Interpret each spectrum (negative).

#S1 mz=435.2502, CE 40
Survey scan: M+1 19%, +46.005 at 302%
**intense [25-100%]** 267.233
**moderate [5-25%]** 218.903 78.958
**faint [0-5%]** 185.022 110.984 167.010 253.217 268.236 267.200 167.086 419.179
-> Lipid LPA 18:1 (C21H41O7P, [M-H]-); chains and positions are not fixed. Retention 9.5 min.
Annotated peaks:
- 78.958 O3P-
- 110.984 CH4O4P-
- 185.022 C4H10O6P-
- 267.233 C17H31O2-

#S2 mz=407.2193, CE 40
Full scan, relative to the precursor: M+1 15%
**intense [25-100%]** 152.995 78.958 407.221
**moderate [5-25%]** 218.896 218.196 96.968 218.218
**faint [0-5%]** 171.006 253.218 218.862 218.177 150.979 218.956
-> Lipid LPA 16:1 (C19H37O7P, [M-H]-); chains and positions are not fixed. Retention 9.5 min.
Annotated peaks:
- 78.958 O3P-
- 96.968 H2O4P-
- 152.995 C3H6O5P-
- 407.221 C19H36O7P- (precursor)

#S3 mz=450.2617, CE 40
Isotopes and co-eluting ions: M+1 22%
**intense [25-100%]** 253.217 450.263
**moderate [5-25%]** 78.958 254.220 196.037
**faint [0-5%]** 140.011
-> Fragments are those of a lysophosphatidylethanolamine. Mass fits LPE 16:1, C21H42NO7P, as [M-H]-. The chain is known only by its carbons and double bonds. Retention 9.5 min.
Annotated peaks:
- 78.958 O3P-
- 196.037 C5H11NO5P-
- 253.217 C16H29O2-
- 450.263 C21H41NO7P- (precursor)

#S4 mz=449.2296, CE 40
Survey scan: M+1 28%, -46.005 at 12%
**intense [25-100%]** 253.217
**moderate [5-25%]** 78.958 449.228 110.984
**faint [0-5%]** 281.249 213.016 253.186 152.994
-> The ion is C21H38O8P-. Retention 9.5 min.
Annotated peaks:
- 78.958 O3P-
- 110.984 CH4O4P-
- 253.217 C16H29O2-
- 449.228 C21H38O8P- (precursor)

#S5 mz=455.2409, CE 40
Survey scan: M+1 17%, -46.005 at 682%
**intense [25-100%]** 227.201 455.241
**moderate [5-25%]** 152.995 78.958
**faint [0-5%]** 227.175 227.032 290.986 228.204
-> Level 3: LPG 14:0 | C20H41O9P | [M-H]-. Branching and the place of the chain on the backbone are not determined. Retention 9.5 min.
Annotated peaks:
- 78.958 O3P-
- 152.995 C3H6O5P-
- 227.201 C14H27O2-
- 455.241 C20H40O9P- (precursor)

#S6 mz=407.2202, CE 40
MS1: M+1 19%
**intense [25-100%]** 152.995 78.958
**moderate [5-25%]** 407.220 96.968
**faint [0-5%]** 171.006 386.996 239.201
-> Lipid LPA 16:1 (C19H37O7P, [M-H]-); chains and positions are not fixed. Retention 9.5 min.
Annotated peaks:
- 78.958 O3P-
- 96.968 H2O4P-
- 152.995 C3H6O5P-
- 407.220 C19H36O7P- (precursor)

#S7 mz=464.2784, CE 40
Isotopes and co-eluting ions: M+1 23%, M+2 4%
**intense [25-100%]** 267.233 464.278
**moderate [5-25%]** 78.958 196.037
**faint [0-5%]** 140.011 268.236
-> Lipid: LPE 17:1 (C22H44NO7P, [M-H]-). Retention 9.5 min.
Annotated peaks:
- 78.958 O3P-
- 196.037 C5H11NO5P-
- 267.233 C17H31O2-
- 464.278 C22H43NO7P- (precursor)

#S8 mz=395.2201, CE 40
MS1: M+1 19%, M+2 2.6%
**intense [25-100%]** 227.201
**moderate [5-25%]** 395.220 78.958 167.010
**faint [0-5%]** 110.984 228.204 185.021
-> Likely formula C18H37O7P ([M-H]-, ion C18H36O7P-). Class: Glycerophospholipids. Retention 9.6 min.
Chance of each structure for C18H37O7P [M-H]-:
- 0.14 CCCCCCCCCCCCCC(=O)OCC(O)COP(=O)(O)OC (in silico)
- 0.05 (2-methoxy-3-phosphonooxypropyl) tetradecanoate, CCCCCCCCCCCCCC(=O)OCC(COP(=O)(O)O)OC
- 0.04 CCCCCCCCCCCCCC(=O)OC(CO)COP(=O)(O)OC (in silico)
- 0.77 none of these
Annotated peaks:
- 78.958 O3P-
- 110.984 CH4O4P-
- 167.010 C4H8O5P-
- 227.201 C14H27O2-
- 395.220 C18H36O7P- (precursor)

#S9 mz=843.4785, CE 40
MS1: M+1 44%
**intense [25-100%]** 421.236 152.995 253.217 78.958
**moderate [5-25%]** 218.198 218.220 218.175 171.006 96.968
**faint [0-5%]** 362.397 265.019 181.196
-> The ion is C40H77O14P2-. Another ion of the same compound would help confirm this. Retention 9.6 min.
Annotated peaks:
- 78.958 O3P-
- 96.968 H2O4P-
- 152.995 C3H6O5P-
- 171.006 C3H8O6P-
- 181.196 C13H25-
- 253.217 C16H29O2-

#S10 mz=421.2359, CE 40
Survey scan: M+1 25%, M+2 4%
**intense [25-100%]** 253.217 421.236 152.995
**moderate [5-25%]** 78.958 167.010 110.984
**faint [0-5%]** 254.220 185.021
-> Likely formula C20H39O7P ([M-H]-, ion C20H38O7P-). Class: Glycerophospholipids. Retention 9.6 min.
Chance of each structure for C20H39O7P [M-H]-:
- 0.17 CCCCCCC=CCCCCCCCC(=O)OCC(O)COP(=O)(O)OC (in silico)
- 0.04 CCCCCCC=CCCCCCCCC(=O)OC(CO)COP(=O)(O)OC (in silico)
- 0.79 none of these
Annotated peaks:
- 78.958 O3P-
- 110.984 CH4O4P-
- 152.995 C3H6O5P-
- 167.010 C4H8O5P-
- 253.217 C16H29O2-
- 421.236 C20H38O7P- (precursor)

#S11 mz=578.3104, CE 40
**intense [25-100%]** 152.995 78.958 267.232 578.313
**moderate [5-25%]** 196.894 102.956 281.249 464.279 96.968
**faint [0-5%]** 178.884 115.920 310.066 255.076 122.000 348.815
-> Lipid PS 21:1 (C27H50NO10P, [M-H]-); chains and positions are not fixed. Retention 9.6 min.
Annotated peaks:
- 78.958 O3P-
- 96.968 H2O4P-
- 152.995 C3H6O5P-
- 267.232 C17H31O2-
- 281.249 C18H33O2-
- 464.279 C22H43NO7P-
- 578.313 C27H49NO10P- (precursor)

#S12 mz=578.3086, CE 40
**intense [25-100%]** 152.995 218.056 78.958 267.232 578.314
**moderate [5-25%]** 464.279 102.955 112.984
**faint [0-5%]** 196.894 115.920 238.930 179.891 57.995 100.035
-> Lipid PS 21:1 (C27H50NO10P, [M-H]-); chains and positions are not fixed. Retention 9.6 min.
Annotated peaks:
- 78.958 O3P-
- 152.995 C3H6O5P-
- 218.056 C8H13NO4P-
- 267.232 C17H31O2-
- 464.279 C22H43NO7P-
- 578.314 C27H49NO10P- (precursor)

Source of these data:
Source: Edwardsiella tarda
Acquired on: Agilent 6470A
Preparation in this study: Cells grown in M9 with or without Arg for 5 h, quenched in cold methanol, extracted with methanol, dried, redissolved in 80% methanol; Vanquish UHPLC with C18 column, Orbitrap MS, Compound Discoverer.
Material: Bacterial cells
Time: 5 h
Strain: ATCC 15947
Medium: M9 minimal medium
Treatment: control (no arginine)
Project: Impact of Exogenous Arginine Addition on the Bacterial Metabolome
